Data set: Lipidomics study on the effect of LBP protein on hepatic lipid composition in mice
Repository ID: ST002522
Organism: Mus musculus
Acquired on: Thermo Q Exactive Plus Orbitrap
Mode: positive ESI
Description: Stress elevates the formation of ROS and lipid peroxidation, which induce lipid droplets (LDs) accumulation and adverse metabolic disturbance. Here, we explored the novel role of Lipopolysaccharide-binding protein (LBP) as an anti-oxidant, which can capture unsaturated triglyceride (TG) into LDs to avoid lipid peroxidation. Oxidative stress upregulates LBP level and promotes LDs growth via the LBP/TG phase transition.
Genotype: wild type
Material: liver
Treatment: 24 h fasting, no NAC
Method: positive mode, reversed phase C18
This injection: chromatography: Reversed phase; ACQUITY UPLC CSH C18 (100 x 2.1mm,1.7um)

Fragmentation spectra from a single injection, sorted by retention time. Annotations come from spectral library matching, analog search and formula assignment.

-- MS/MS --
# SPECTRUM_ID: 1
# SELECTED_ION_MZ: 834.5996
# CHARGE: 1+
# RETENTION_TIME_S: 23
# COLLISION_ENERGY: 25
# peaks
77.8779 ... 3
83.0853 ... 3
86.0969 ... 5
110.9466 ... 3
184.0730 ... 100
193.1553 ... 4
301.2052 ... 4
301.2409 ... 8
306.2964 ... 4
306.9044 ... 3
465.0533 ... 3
phosphatidylcholine; PC 40:6; C48H84NO8P; [M+H]+.
Peaks:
184.0730: C5H15NO4P+
86.0969: C5H12N+

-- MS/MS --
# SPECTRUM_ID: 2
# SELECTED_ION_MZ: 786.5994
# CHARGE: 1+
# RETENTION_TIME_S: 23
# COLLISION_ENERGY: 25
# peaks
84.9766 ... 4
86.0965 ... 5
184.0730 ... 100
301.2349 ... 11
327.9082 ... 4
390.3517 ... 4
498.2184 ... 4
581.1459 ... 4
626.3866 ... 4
phosphatidylcholine; PC 36:2; C44H84NO8P; [M+H]+.
Peaks:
184.0730: C5H15NO4P+
86.0965: C5H12N+

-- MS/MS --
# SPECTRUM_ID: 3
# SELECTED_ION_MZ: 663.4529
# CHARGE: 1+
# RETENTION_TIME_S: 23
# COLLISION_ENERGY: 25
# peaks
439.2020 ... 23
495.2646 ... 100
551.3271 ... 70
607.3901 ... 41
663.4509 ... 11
[M+H]+, C42H63O4P, CC(C)(C)c1ccc(OP(=O)(Oc2ccc(C(C)(C)C)cc2C(C)(C)C)Oc2ccc(C(C)(C)C)cc2C(C)(C)C)c(C(C)(C)C)c1, Tris(2,4-di-tert-butylphenyl)phosphate [level 2]. (Organic phosphoric acids and derivatives).
Peaks:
663.4509: C42H64O4P+ (precursor)
607.3901: C38H56O4P+ (loss of C4H8)
551.3271: C34H48O4P+ (loss of C8H16)
495.2646: C30H40O4P+ (loss of C12H24)
439.2020: C26H32O4P+

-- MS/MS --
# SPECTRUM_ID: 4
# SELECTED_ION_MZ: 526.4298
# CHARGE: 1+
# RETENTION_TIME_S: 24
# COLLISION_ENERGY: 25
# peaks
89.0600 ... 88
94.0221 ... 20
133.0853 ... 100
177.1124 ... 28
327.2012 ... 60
Ion C27H60NO8+, likely [M+NH4]+ of C27H56O8; structure open. Likely class: Organooxygen compounds. Estimated probability 0.98.
Peaks:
327.2012: C14H31O8+ (loss of C13H29N)
Possible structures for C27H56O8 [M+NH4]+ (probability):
0.19 CCCCCCCCCCCCCOCCOCCOCCOCCOCCOCCOCCO
0.10 CCCCCCCCCCCC(C)OCCOCCOCCOCCOCCOCCOCCO (in silico)
0.71 something else

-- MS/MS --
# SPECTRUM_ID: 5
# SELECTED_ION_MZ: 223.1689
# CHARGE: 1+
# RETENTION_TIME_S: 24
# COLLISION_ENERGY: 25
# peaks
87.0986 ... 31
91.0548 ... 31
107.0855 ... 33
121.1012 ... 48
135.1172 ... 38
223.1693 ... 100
Composition C14H23O2+; not identified further. Estimated probability 0.99.
Peaks:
223.1693: C14H23O2+ (precursor)
135.1172: C10H15+ (loss of C4H8O2)
121.1012: C9H13+ (loss of C5H10O2)
107.0855: C8H11+ (loss of C6H12O2)
91.0548: C7H7+ (loss of C7H16O2)
Possible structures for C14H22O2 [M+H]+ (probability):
0.12 2,6-dimethylocta-2,5,7-trienyl butanoate, C=CC(C)=CCC=C(C)COC(=O)CCC
0.09 COC(=O)C1CC2(C(C)C)C=CC1(C)CC2
0.08 2-Pinen-10-yl isobutyrate, CC(C)C(=O)OCC1=CCC2CC1C2(C)C
0.05 CCC(=O)COCC1=CCC2CC1C2(C)C
0.66 something else

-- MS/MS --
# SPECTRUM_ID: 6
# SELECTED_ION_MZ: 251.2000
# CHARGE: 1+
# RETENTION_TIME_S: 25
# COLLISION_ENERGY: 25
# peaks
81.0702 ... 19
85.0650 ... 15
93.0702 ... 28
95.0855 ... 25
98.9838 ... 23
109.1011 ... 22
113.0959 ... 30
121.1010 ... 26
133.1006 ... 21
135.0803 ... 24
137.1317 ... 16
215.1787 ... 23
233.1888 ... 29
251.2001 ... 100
Composition C16H27O2+; not identified further. Estimated probability 1.00.
Peaks:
251.2001: C16H27O2+ (precursor)
137.1317: C10H17+ (loss of C6H10O2)
135.0803: C9H11O+ (loss of C7H16O)
133.1006: C10H13+ (loss of C6H14O2)
121.1010: C9H13+ (loss of C7H14O2)
113.0959: C7H13O+ (loss of C9H14O)
109.1011: C8H13+ (loss of C8H14O2)
95.0855: C7H11+ (loss of C9H16O2)
93.0702: C7H9+ (loss of C9H18O2)
85.0650: C5H9O+ (loss of C11H18O)
81.0702: C6H9+ (loss of C10H18O2)
Possible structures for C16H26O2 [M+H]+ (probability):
0.10 Sclareolide, CC1(C)CCCC2(C)C1CCC1(C)OC(=O)CC12
0.90 something else

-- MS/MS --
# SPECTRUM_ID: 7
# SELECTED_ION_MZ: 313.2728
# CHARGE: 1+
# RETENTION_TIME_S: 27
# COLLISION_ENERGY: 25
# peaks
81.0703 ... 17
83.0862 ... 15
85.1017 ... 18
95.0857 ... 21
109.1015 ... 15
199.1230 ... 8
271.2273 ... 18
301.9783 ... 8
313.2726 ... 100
Composition C19H37O3+; not identified further. Estimated probability 1.00.
Peaks:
313.2726: C19H37O3+ (precursor)
271.2273: C16H31O3+ (loss of C3H6)
109.1015: C8H13+
95.0857: C7H11+
85.1017: C6H13+
83.0862: C6H11+
81.0703: C6H9+

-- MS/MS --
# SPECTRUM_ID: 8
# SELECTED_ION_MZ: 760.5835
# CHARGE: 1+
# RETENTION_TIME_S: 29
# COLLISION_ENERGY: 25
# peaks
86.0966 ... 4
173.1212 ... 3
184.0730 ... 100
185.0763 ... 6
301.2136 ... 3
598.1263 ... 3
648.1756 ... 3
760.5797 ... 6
[M+H]+ of PC 34:1, C42H82NO8P (rule-based lipid annotation). Only the total of carbons and double bonds is known.
Peaks:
760.5797: C42H83NO8P+ (precursor)
184.0730: C5H15NO4P+
86.0966: C5H12N+

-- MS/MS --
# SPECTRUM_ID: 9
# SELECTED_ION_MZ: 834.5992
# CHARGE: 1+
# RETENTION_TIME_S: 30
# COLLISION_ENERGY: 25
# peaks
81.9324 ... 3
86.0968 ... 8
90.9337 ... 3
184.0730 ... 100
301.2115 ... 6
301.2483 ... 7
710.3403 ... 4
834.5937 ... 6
Fragments are those of a phosphatidylcholine. Mass fits PC 40:6, C48H84NO8P, as [M+H]+.
Peaks:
834.5937: C48H85NO8P+ (precursor)
184.0730: C5H15NO4P+
86.0968: C5H12N+

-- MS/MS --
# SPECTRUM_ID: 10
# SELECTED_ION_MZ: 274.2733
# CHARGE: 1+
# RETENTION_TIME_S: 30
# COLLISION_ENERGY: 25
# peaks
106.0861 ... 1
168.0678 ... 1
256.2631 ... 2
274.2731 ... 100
Composition C16H36NO2+; not identified further. Estimated probability 1.00.
Peaks:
274.2731: C16H36NO2+ (precursor)
256.2631: C16H34NO+ (loss of H2O)
106.0861: C4H12NO2+ (loss of C12H24)
Possible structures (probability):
0.30 Palmitic acid, CCCCCCCCCCCCCCCC(=O)O as [M+NH4]+
0.05 Lauryldiethanolamine, CCCCCCCCCCCCN(CCO)CCO as [M+H]+
0.65 something else

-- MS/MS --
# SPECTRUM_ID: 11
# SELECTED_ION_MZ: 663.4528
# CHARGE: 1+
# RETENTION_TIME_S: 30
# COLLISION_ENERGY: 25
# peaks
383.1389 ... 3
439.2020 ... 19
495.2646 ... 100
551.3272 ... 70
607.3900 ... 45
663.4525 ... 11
Neutral formula C42H63O4P ([M+H]+); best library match Tris(2,4-di-tert-butylphenyl)phosphate, SMILES CC(C)(C)c1cc(C(C)(C)C)ccc1OP(=O)(Oc1ccc(C(C)(C)C)cc1C(C)(C)C)Oc1ccc(C(C)(C)C)cc1C(C)(C)C. Class: Organic phosphoric acids and derivatives.
Peaks:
663.4525: C42H64O4P+ (precursor)
607.3900: C38H56O4P+ (loss of C4H8)
551.3272: C34H48O4P+ (loss of C8H16)
495.2646: C30H40O4P+ (loss of C12H24)
439.2020: C26H32O4P+

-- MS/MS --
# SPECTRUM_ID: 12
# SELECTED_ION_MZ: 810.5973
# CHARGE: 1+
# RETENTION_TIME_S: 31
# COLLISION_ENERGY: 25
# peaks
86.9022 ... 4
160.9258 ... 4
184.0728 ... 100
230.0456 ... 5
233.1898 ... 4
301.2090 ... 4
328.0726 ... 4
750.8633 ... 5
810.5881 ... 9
phosphatidylcholine; PC 38:4; C46H84NO8P; [M+H]+.
Peaks:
230.0456: C12H8NO4+
184.0728: C5H15NO4P+

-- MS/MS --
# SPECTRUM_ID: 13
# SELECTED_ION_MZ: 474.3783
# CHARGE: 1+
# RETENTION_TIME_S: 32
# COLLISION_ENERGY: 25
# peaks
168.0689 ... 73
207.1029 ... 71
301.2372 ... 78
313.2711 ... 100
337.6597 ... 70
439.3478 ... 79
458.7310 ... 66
No annotation.

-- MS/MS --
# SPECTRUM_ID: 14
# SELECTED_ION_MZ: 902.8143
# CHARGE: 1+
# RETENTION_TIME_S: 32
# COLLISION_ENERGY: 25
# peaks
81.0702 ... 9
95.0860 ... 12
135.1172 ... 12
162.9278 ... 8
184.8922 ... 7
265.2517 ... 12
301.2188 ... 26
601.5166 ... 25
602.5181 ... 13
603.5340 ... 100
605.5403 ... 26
Composition C57H108NO6+; not identified further. Likely class: Glycerolipids. Estimated probability 1.00.
Peaks:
603.5340: C39H71O4+
135.1172: C10H15+
95.0860: C7H11+
81.0702: C6H9+

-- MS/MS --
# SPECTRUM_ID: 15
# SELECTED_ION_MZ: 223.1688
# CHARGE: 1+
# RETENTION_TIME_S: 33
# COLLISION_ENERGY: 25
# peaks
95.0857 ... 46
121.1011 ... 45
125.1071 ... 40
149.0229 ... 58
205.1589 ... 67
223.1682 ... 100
Composition C14H23O2+; not identified further. Estimated probability 0.98.
Peaks:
223.1682: C14H23O2+ (precursor)
205.1589: C14H21O+ (loss of H2O)
121.1011: C9H13+ (loss of C5H10O2)
95.0857: C7H11+ (loss of C7H12O2)
Possible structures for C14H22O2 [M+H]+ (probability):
0.33 6,10,10-trimethyl-11-oxatricyclo[7.2.1.01,6]dodecan-3-one, CC1(C)OC23CC(=O)CCC2(C)CCC1C3
0.08 2-ethenyl-2,7,8-trimethyl-1-oxaspiro[4.5]decan-6-one, C=CC1(C)CCC2(CCC(C)C(C)C2=O)O1
0.08 CC1CCC2(O)CCOC23CC(C)(C)C=C13
0.51 something else

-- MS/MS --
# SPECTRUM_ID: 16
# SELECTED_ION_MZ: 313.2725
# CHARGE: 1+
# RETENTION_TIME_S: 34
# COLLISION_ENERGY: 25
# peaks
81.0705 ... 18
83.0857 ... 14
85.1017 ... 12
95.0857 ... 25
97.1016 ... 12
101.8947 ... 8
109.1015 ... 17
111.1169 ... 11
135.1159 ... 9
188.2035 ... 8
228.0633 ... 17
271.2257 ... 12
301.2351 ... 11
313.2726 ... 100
Composition C19H37O3+; not identified further. Estimated probability 0.98.
Peaks:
313.2726: C19H37O3+ (precursor)
111.1169: C8H15+
109.1015: C8H13+
97.1016: C7H13+
95.0857: C7H11+
85.1017: C6H13+
83.0857: C6H11+
81.0705: C6H9+

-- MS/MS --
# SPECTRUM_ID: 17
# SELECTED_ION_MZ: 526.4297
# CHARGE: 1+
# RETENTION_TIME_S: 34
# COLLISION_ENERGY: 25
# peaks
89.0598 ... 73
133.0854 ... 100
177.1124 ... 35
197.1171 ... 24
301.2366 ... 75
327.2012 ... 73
Ion C27H60NO8+, likely [M+NH4]+ of C27H56O8; structure open. Likely class: Organooxygen compounds. Estimated probability 0.95.
Peaks:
327.2012: C14H31O8+ (loss of C13H29N)
197.1171: C11H17O3+
Possible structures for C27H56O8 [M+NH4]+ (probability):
0.19 CCCCCCCCCCCCCOCCOCCOCCOCCOCCOCCOCCO
0.10 CCCCCCCCCCCC(C)OCCOCCOCCOCCOCCOCCOCCO (in silico)
0.71 something else

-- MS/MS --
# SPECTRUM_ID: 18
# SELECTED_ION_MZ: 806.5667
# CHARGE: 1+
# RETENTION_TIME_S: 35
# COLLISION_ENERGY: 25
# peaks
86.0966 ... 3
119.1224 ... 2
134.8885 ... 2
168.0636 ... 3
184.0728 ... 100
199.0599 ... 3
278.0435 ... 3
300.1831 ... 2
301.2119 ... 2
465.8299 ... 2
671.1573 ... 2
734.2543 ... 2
phosphatidylcholine; PC 38:6; C46H80NO8P; [M+H]+.
Peaks:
184.0728: C5H15NO4P+

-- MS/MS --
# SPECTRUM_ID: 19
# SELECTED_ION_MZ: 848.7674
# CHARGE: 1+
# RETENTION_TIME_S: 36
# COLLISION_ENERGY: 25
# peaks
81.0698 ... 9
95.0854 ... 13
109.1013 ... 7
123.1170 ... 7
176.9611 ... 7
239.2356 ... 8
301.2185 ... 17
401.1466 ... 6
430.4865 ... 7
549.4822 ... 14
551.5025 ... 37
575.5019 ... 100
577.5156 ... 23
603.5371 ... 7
Lipid: TG 50:2 (C53H98O6, [M+NH4]+).
Peaks:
603.5371: C39H71O4+
575.5019: C37H67O4+
551.5025: C35H67O4+
123.1170: C9H15+
109.1013: C8H13+
95.0854: C7H11+
81.0698: C6H9+

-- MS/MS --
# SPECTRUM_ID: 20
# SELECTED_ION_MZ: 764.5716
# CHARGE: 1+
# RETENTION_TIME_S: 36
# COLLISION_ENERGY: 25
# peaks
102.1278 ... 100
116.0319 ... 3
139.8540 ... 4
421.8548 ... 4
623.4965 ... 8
Unassigned.

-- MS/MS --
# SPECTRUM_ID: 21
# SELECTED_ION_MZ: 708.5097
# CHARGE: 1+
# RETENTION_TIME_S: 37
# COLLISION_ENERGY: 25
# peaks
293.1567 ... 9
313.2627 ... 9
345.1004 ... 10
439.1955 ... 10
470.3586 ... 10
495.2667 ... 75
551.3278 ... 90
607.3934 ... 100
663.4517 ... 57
Unassigned.

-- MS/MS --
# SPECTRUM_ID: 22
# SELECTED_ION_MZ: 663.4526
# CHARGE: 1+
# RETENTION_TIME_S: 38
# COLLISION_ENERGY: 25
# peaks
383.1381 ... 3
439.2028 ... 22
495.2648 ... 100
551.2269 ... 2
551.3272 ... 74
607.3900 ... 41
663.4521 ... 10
Tris(2,4-di-tert-butylphenyl)phosphate, C42H63O4P, [M+H]+, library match (level 2). SMILES CC(C)(C)c1ccc(OP(=O)(Oc2ccc(C(C)(C)C)cc2C(C)(C)C)Oc2ccc(C(C)(C)C)cc2C(C)(C)C)c(C(C)(C)C)c1. (Organic phosphoric acids and derivatives) Co-elutes with 21, which gives this ion as a fragment: possibly formed in the source.
Peaks:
663.4521: C42H64O4P+ (precursor)
607.3900: C38H56O4P+ (loss of C4H8)
551.3272: C34H48O4P+ (loss of C8H16)
495.2648: C30H40O4P+ (loss of C12H24)
439.2028: C26H32O4P+

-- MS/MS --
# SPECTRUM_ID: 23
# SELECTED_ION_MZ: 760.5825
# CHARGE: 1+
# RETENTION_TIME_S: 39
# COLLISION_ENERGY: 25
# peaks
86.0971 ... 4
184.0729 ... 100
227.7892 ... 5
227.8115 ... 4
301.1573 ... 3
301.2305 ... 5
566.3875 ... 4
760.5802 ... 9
[M+H]+ of PC 34:1, C42H82NO8P (rule-based lipid annotation).
Peaks:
760.5802: C42H83NO8P+ (precursor)
184.0729: C5H15NO4P+
86.0971: C5H12N+

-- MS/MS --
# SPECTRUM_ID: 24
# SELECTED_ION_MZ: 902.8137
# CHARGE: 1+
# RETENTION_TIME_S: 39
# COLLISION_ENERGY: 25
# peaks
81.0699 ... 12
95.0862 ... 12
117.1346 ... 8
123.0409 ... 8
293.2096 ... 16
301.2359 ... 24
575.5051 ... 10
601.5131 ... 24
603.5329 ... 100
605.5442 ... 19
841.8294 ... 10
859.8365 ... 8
Lipid: TG 54:3 (C57H104O6, [M+NH4]+).
Peaks:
575.5051: C37H67O4+
95.0862: C7H11+
81.0699: C6H9+

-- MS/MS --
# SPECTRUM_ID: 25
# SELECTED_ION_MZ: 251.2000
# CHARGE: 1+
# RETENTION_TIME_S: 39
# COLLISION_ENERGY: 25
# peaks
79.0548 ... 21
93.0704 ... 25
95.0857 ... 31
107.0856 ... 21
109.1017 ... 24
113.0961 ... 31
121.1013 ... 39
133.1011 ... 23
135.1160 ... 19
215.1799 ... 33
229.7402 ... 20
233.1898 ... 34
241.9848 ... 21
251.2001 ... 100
Composition C16H27O2+; not identified further. Estimated probability 1.00.
Peaks:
251.2001: C16H27O2+ (precursor)
233.1898: C16H25O+ (loss of H2O)
215.1799: C16H23+ (loss of 2 H2O)
133.1011: C10H13+ (loss of C6H14O2)
121.1013: C9H13+ (loss of C7H14O2)
113.0961: C7H13O+ (loss of C9H14O)
109.1017: C8H13+ (loss of C8H14O2)
107.0856: C8H11+ (loss of C8H16O2)
95.0857: C7H11+ (loss of C9H16O2)
93.0704: C7H9+ (loss of C9H18O2)
79.0548: C6H7+ (loss of C10H20O2)

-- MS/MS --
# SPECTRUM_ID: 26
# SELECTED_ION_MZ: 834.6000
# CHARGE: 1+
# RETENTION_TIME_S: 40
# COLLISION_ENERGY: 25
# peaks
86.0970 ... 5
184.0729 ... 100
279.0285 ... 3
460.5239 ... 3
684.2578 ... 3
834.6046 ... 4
Lipid: PC 40:6 (C48H84NO8P, [M+H]+).
Peaks:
834.6046: C48H85NO8P+ (precursor)
184.0729: C5H15NO4P+
86.0970: C5H12N+

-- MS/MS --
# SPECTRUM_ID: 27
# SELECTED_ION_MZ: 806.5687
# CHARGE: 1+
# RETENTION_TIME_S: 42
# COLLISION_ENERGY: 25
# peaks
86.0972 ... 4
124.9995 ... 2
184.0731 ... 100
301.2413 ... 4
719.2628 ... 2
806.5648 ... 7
Lipid: PC 38:6 (C46H80NO8P, [M+H]+).
Peaks:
806.5648: C46H81NO8P+ (precursor)
184.0731: C5H15NO4P+
86.0972: C5H12N+

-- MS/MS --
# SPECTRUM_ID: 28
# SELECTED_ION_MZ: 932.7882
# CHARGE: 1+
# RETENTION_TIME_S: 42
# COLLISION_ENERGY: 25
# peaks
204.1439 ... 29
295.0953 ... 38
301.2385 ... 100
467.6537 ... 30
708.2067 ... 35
Not annotated.

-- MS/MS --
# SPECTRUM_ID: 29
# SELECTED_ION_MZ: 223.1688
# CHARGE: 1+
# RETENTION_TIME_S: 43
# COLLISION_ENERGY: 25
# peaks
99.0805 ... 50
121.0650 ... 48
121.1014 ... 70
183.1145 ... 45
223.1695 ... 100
Composition C14H23O2+; not identified further. Estimated probability 0.96.
Peaks:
223.1695: C14H23O2+ (precursor)
121.1014: C9H13+ (loss of C5H10O2)
121.0650: C8H9O+ (loss of C6H14O)
99.0805: C6H11O+ (loss of C8H12O)

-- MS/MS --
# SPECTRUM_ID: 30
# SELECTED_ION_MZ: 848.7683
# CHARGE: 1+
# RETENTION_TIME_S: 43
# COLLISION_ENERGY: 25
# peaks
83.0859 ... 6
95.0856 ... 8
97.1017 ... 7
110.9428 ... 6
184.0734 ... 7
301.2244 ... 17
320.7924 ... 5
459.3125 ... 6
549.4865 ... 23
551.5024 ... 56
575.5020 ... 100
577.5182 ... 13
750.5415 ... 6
[M+NH4]+ of TG 50:2, C53H98O6 (rule-based lipid annotation).
Peaks:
577.5182: C37H69O4+
575.5020: C37H67O4+
551.5024: C35H67O4+
549.4865: C35H65O4+
97.1017: C7H13+
95.0856: C7H11+
83.0859: C6H11+
